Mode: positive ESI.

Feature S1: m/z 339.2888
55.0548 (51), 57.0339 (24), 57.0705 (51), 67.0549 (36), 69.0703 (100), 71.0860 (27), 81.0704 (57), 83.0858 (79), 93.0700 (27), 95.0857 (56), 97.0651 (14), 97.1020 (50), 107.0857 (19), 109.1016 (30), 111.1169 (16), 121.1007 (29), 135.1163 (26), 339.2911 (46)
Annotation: Fragments: 83.0858 C6H11+, 81.0704 C6H9+, 69.0703 C5H9+. Composition C21H39O3+; not identified further. Possibly formed in the source.

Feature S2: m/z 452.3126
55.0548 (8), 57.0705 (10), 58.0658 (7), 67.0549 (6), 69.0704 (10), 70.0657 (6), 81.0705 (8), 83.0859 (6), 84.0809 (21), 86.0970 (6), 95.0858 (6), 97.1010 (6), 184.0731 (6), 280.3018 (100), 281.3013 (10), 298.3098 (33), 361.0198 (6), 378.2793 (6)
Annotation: Fragment formulas: 280.3018 C19H38N+, 84.0809 C5H10N+, 69.0704 C5H9+, 57.0705 C4H9+. [M+H]+ of LPE O-17:1, C22H46NO6P.

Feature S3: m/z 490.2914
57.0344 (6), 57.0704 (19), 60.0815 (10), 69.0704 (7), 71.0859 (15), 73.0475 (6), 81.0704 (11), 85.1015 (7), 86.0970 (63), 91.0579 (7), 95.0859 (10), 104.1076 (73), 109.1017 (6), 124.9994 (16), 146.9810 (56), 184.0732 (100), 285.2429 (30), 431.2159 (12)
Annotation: Fragments: 104.1076 C5H14NO+, 86.0970 C5H12N+. Tentative: LPC 14:0 (C22H46NO7P, [M+Na]+).

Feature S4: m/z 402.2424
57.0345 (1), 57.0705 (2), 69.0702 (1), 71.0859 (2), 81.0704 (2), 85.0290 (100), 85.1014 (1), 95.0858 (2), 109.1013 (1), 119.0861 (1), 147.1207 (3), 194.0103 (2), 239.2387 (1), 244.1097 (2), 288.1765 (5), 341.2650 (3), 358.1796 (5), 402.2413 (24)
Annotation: Fragment formulas: 288.1765 C21H22N+, 85.0290 C4H5O2+. Level 4: C27H32NO2+.

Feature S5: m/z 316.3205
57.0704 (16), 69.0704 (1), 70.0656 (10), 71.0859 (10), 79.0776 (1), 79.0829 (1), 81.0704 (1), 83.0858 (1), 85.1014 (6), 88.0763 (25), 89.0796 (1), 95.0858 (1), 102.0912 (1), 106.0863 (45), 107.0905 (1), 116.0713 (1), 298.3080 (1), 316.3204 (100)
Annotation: Fragments: 106.0863 C4H12NO2+, 88.0763 C4H10NO+, 57.0704 C4H9+. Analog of 2,2'-(Tetradecylimino)diethanol (CCCCCCCCCCCCCCN(CCO)CCO); mass difference +14.0157, +CH2. So [M+H]+ of C19H41NO2. Probably one more CH2 (methylated form or homolog); the site is not known. The link is tentative.

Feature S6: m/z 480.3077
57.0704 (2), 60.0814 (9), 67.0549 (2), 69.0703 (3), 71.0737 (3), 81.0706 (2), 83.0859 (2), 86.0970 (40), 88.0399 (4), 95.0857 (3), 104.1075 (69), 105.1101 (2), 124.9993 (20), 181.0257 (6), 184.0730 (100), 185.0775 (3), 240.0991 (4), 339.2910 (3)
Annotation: Main product ions: 104.1075 C5H14NO+, 86.0970 C5H12N+. Lipid: LPC 15:1 (C23H46NO7P, [M+H]+). The chain is known only by its carbons and double bonds.

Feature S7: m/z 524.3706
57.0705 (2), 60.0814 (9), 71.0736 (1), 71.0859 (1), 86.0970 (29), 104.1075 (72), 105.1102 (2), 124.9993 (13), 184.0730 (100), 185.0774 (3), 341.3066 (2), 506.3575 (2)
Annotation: Fragment formulas: 104.1075 C5H14NO+, 86.0970 C5H12N+, 60.0814 C3H10N+. LPC 18:0, C26H54NO7P, [M+H]+; lysophosphatidylcholine by its class-specific fragments. The spectrum gives chain length, not branching or attachment site.

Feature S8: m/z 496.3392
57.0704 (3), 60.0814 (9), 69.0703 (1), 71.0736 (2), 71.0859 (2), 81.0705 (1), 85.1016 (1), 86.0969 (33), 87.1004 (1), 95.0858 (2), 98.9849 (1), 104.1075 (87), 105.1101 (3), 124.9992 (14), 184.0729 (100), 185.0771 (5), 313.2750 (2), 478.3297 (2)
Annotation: Fragments: 104.1075 C5H14NO+, 86.0969 C5H12N+, 60.0814 C3H10N+. Lipid: LPC 16:0 (C24H50NO7P, [M+H]+).

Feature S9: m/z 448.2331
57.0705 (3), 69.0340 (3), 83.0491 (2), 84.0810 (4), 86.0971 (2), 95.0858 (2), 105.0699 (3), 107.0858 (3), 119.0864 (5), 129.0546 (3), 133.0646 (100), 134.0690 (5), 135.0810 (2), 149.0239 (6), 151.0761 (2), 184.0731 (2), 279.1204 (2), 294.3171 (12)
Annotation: Main product ions: 149.0239 C8H5O3+, 133.0646 C9H9O+, 119.0864 C9H11+. Likely formula C24H30O7 ([M+NH4]+, ion C24H34NO7+).

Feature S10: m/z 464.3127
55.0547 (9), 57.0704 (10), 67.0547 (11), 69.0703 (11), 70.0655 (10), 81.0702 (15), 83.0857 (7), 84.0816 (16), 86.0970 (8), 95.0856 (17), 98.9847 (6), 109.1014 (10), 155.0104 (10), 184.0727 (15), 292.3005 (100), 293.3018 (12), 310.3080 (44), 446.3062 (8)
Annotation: Fragments: 292.3005 C20H38N+, 95.0856 C7H11+, 84.0816 C5H10N+, 81.0702 C6H9+. [M+H]+ of LPE O-18:2, C23H46NO6P.

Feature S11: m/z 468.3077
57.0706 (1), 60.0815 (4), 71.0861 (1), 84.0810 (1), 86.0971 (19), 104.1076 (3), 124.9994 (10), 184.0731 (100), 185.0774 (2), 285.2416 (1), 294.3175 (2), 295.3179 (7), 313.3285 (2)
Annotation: Lipid: LPC 14:0 (C22H46NO7P, [M+H]+). Branching and the place of the chain on the backbone are not determined.

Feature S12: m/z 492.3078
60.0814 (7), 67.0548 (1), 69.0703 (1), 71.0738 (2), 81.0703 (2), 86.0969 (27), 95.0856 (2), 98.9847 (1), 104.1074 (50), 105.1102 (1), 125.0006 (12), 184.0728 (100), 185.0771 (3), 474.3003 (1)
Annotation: Assigned ions: 104.1074 C5H14NO+, 86.0969 C5H12N+. [M+H]+ of LPC 16:2, C24H46NO7P (rule-based lipid annotation). Double-bond position and branching are not determined.

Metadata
Source given for the study: Rattus norvegicus
Instrument: Thermo Q Exactive HF-X Orbitrap
Preparation in this study: Cells washed with PBS, quenched in methanol, extracted with methanol:water 4:1 by freeze-thaw, reconstituted in methanol:water 7:3. HSS T3 reversed-phase UPLC, Q Exactive HF-X, positive and negative ESI, full scan m/z 75-1000 with data-dependent MS2.
Method: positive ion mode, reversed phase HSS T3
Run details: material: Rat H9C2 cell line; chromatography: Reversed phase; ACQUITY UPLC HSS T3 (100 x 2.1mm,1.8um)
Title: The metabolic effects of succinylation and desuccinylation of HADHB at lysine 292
